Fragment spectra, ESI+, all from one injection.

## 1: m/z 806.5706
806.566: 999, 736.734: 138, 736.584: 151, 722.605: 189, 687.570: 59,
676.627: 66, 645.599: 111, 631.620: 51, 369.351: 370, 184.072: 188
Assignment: Level 3: PC 38:6 | C46H80NO8P | [M+H]+. Only the total of carbons and double bonds is known. RT = 8.5 min.
Fragment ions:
  184.072 = C5H15NO4P+
  369.351 = C27H45+
  806.566 = C46H81NO8P+ precursor

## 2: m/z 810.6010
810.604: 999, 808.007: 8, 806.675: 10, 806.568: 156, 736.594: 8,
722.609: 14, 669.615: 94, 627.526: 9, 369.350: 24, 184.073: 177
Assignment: PC 38:4, C46H84NO8P, [M+H]+; phosphatidylcholine by its class-specific fragments. RT = 8.5 min.
Fragment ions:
  184.073 = C5H15NO4P+
  369.350 = C27H45+
  736.594 = C44H83NO5P+ (C2H2O3 lost)
  810.604 = C46H85NO8P+ precursor

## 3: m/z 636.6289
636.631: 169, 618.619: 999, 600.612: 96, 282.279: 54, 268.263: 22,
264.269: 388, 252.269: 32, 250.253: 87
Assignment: Lipid: Cer 18:1;O2/23:0 (C41H81NO3, [M+H]+). RT = 8.8 min.
Fragment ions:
  250.253 = C17H32N+
  264.269 = C18H34N+
  282.279 = C18H36NO+
  600.612 = C41H78NO+ (2 H2O lost)
  618.619 = C41H80NO2+ (H2O lost)
  636.631 = C41H82NO3+ precursor

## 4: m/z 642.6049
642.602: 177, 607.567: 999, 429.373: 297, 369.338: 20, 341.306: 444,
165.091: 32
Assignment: Lipid: DG 18:0_18:0 (C39H76O5, [M+NH4]+). The spectrum gives chain length, not branching or attachment site. RT = 8.9 min.
Fragment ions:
  341.306 = C21H41O3+
  607.567 = C39H75O4+ (H2O + NH3 lost)
  642.602 = C39H80NO5+ precursor

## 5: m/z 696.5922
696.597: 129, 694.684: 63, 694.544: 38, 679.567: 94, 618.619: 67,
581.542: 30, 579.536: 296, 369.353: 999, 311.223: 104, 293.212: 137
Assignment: Likely formula C45H74O4 ([M+NH4]+, ion C45H78NO4+). Confidence 0.96. RT = 8.8 min.
Fragment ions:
  293.212 = C18H29O3+
  311.223 = C18H31O4+
  369.353 = C27H45+
  579.536 = C37H71O4+
  679.567 = C45H75O4+ (NH3 lost)
  696.597 = C45H78NO4+ precursor

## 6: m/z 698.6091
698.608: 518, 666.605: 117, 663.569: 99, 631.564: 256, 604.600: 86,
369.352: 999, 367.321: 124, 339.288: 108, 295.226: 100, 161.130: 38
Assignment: Likely formula C45H76O4 ([M+NH4]+, ion C45H80NO4+). Likely class: Steroids and steroid derivatives. Confidence 0.95. RT = 8.6 min.
Fragment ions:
  295.226 = C18H31O3+
  339.288 = C21H39O3+
  367.321 = C23H43O3+
  369.352 = C27H45+
  631.564 = C41H75O4+ (C4H5N lost)
  663.569 = C45H75O3+ (H2O + NH3 lost)
  698.608 = C45H80NO4+ precursor

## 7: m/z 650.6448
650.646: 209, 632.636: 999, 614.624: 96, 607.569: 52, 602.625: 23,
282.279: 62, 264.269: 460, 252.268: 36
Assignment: Lipid: Cer 18:1;O2/24:0 (C42H83NO3, [M+H]+). Double-bond positions are not determined. RT = 8.9 min.
Fragment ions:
  264.269 = C18H34N+
  282.279 = C18H36NO+
  614.624 = C42H80NO+ (2 H2O lost)
  632.636 = C42H82NO2+ (H2O lost)
  650.646 = C42H84NO3+ precursor

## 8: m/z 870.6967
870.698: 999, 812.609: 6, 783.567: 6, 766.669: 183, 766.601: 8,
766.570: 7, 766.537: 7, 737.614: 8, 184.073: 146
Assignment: phosphatidylcholine; PC 42:2; C50H96NO8P; [M+H]+. Only the total of carbons and double bonds is known. RT = 8.8 min.
Fragment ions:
  184.073 = C5H15NO4P+
  870.698 = C50H97NO8P+ precursor

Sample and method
Species: Mus musculus
Preparation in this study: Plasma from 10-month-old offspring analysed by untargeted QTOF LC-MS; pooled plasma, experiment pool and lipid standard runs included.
Time: 10 months
Treatment: maternal Western high-fat diet, no BPA
Material: plasma
Data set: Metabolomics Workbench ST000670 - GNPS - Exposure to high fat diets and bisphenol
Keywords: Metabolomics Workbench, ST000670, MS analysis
